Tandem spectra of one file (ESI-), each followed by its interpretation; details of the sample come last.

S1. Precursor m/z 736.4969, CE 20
++ (5–30 %): 196.0398, 278.2195, 280.2379. +++ (> 30 %): 277.2166 [C18H29O2-], 279.2339 [C18H31O2-], 736.4969 [C41H71NO8P- precursor].
ID: Head-group and chain ions give phosphatidylethanolamine: PE 18:2_18:3, C41H72NO8P, [M-H]-. Retention 3.8 min.

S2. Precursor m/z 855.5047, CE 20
+ (≤ 5 %): 105.0707 [C8H9-], 123.0666 [C4H11O4-], 152.9945 [C3H6O5P-], 223.0145 [C10H8O4P-], 240.8895, 244.8880, 277.3083, 278.2231, 280.2373, 297.0420 [C16H9O6-], 315.0358, 413.2040, 414.2112, 596.2880, 771.5234. ++ (5–30 %): 241.0113 [C6H10O8P-], 277.2199, 415.2266, 575.2728, 576.2568. +++ (> 30 %): 279.2302 [C18H31O2-], 855.5052 [C45H76O13P- precursor].
ID: Lipid: PI 18:2_18:3 (C45H77O13P, [M-H]-). Double-bond positions are not determined. Retention 3.4 min.

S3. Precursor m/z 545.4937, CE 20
+ (≤ 5 %): 505.4949. ++ (5–30 %): 503.4875, 504.4870. +++ (> 30 %): 501.5041 [C35H65O- (loss of CO2)], 502.5075, 545.4930 [C36H65O3- precursor].
ID: C36H65O3-; most likely C36H66O3 as [M-H]-. No structure assigned. Likely class: Pyrans. (p = 0.98). Retention 6.6 min.
Structure candidates for C36H66O3 [M-H]-, most likely first: CCCCCCCCCCCCCCCCCCCCCCCCCCCCCCCc1cc(O)cc(=O)o1 (in silico) 12% | other 88%

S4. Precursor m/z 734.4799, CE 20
+ (≤ 5 %): 140.0057, 278.1986, 279.2335 [C18H31O2-]. ++ (5–30 %): 278.2194, 734.4847. +++ (> 30 %): 277.2151 [C18H29O2-].
ID: phosphatidylethanolamine; PE 18:3_18:3; C41H70NO8P; [M-H]-. Retention 3.6 min.

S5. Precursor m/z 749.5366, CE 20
+ (≤ 5 %): 152.9966, 419.2619, 511.3114. ++ (5–30 %): 256.2389, 284.2692. +++ (> 30 %): 255.2336 [C16H31O2-], 283.2654 [C18H35O2-], 749.5405 [C40H78O10P- precursor].
ID: Level 3: PG 16:0_18:0 | C40H79O10P | [M-H]-. Branching and the place of the chain on the backbone are not determined. Retention 4.3 min.

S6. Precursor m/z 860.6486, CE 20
+ (≤ 5 %): 179.0562, 411.3553, 411.3772, 652.5865. ++ (5–30 %): 410.3674, 816.6667. +++ (> 30 %): 814.6428 [C46H88NO10- (loss of CH2O2)], 815.6553.
ID: Ion formula C47H90NO12-; adduct and structure open. Likely class: Sphingolipids. (p = 1.00). Retention 4.8 min.

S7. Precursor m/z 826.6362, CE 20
+ (≤ 5 %): 140.0149. ++ (5–30 %): 280.2392, 368.3671, 564.3977 [C29H59NO7P-]. +++ (> 30 %): 279.2343 [C18H31O2-], 367.3579 [C24H47O2-], 826.6349 [C47H89NO8P- precursor].
ID: Ion formula C47H89NO8P-; adduct and structure open. Likely class: Glycerophospholipids. (p = 1.00). Retention 6.0 min.

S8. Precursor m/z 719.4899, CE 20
+ (≤ 5 %): 254.2261, 256.3057, 483.3856, 485.1914. ++ (5–30 %): 152.9958 [C3H6O5P-], 171.0817 [C12H11O-], 227.0332, 253.2181 [C16H29O2-], 256.2406, 485.2819. +++ (> 30 %): 255.2324 [C16H31O2-], 483.2728 [C22H44O9P-], 484.2787, 719.4965.
ID: Head-group and chain ions give phosphatidylglycerol (or its isomer BMP): PG 16:0_16:1, C38H73O10P, [M-H]-. Chain lengths come from the fragments; sn-positions and double-bond positions are open. Retention 3.9 min.

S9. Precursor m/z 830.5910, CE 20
+ (≤ 5 %): 144.1502, 203.9232, 279.9189, 284.2686, 429.1232, 463.2733, 508.3506, 775.5856, 823.5381. ++ (5–30 %): 280.2439, 281.2475 [C18H33O2-], 281.3353, 772.5706, 830.5992 [C45H85NO10P- precursor]. +++ (> 30 %): 279.2322 [C18H31O2-], 283.2650 [C18H35O2-], 770.5731 [C43H81NO8P- (loss of C2H4O2)], 771.5722.
ID: Fragments are those of a phosphatidylcholine. Mass fits PC 36:2, C44H84NO8P, as [M+HCOO]-. Retention 4.6 min.

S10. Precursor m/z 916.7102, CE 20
+ (≤ 5 %): 119.0352, 146.8925, 365.3763, 490.0667, 576.2670, 617.5209, 708.7017 [C49H90NO-], 709.6518 [C48H85O3-], 724.8864, 856.2239. ++ (5–30 %): 161.0426, 179.0548 [C6H11O6-], 196.9589 [C3HO10-], 467.4228 [C33H55O-], 828.5266, 871.6312, 872.6671, 872.7202. +++ (> 30 %): 466.4255 [C29H56NO3-], 870.7015 [C50H96NO10- (loss of CH2O2)], 871.7177.
ID: Lipid HexCer 44:1;O4 (C50H97NO10, [M+HCOO]-); chains and positions are not fixed. (p = 0.97). Retention 5.7 min.

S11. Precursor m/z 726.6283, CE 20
+ (≤ 5 %): 382.3638, 384.3687, 394.3657, 426.3837, 426.4123, 683.1897, 698.1232. ++ (5–30 %): 291.0911, 383.3481, 660.0600, 682.6250, 726.6215 [C43H84NO7- precursor]. +++ (> 30 %): 680.6176 [C42H82NO5- (loss of CH2O2)], 681.6220.
ID: Ion formula C43H84NO7-; adduct and structure open. Likely class: Sphingolipids. (p = 1.00). Retention 5.7 min.

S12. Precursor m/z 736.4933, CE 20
+ (≤ 5 %): 278.2036, 413.1777, 450.0631, 457.2624, 458.2458, 476.2662, 624.9334. ++ (5–30 %): 153.0007, 278.2327, 279.2842, 280.2340, 280.2524. +++ (> 30 %): 277.2170 [C18H29O2-], 279.2364, 736.4999 [C41H71NO8P- precursor].
ID: [M-H]- of *NCCOP(=O)(O)OCC(O)CO* with * = 2 chains, 36:5 in total, C41H72NO8P; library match, given at the level the spectrum supports. Could also be PE 36:5. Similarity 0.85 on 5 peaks. Retention 3.3 min.

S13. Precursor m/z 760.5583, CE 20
+ (≤ 5 %): 171.0739, 196.1738, 271.2256 [C16H31O3-], 553.5039. ++ (5–30 %): 113.0234 [C5H5O3-], 179.0549 [C6H11O6-], 225.2253, 250.2575, 256.2452, 270.2399, 279.2504, 280.2699, 293.2399, 535.5019, 552.4904, 714.6929, 716.5784. +++ (> 30 %): 277.2197, 534.4949, 714.5549 [C40H76NO9- (loss of CH2O2)], 714.6184, 715.5591.
ID: Ion formula C41H78NO11-; adduct and structure open. (p = 0.95). Retention 3.9 min.

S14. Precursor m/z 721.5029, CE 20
+ (≤ 5 %): 391.2204, 483.2751 [C22H44O9P-]. ++ (5–30 %): 152.9989, 256.2357. +++ (> 30 %): 255.2336 [C16H31O2-], 721.5028 [C38H74O10P- precursor].
ID: Lipid PG 16:0_16:0 (C38H75O10P, [M-H]-), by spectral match. (phosphatidylglycerol (or its isomer BMP)). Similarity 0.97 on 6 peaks. Retention 3.9 min.

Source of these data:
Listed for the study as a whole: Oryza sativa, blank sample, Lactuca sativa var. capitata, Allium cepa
MS platform: Waters Xevo G2 Q-Tof
Run details: growth med: soil (promix and vermiculite); organism: Helianthus annuus; cultivar: Good smile
Title: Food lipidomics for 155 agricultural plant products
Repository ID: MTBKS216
